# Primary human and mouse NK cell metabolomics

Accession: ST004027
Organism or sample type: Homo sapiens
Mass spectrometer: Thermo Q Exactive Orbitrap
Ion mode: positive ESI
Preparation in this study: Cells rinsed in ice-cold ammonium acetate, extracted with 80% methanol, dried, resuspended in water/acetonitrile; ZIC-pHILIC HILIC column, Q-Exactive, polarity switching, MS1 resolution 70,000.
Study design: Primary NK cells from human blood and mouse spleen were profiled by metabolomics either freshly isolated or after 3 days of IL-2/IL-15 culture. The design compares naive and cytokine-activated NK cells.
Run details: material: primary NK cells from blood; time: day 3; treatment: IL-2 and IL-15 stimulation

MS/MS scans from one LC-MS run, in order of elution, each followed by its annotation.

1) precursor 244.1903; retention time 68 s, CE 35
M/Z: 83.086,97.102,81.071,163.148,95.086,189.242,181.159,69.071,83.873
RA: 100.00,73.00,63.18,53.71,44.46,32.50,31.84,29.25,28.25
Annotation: Composition C13H26NO3+; not identified further.
Peaks: 69.071 C5H9+ | 81.071 C6H9+ | 83.086 C6H11+ | 95.086 C7H11+ | 97.102 C7H13+ | 163.148 C12H19+ | 181.159 C12H21O+

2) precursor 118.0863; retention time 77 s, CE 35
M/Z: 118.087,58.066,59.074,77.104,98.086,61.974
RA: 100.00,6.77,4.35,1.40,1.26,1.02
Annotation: Composition C5H12NO2+; not identified further.
Peaks: 58.066 C3H8N+ | 118.087 C5H12NO2+ precursor

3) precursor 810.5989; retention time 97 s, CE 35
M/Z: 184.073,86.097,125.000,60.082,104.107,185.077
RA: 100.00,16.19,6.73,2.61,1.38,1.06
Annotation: Lipid: PC 38:4 (C46H84NO8P, [M+H]+). Sum composition; the individual chains are not resolved.
Peaks: 86.097 C5H12N+ | 125.000 C2H6O4P+ | 184.073 C5H15NO4P+
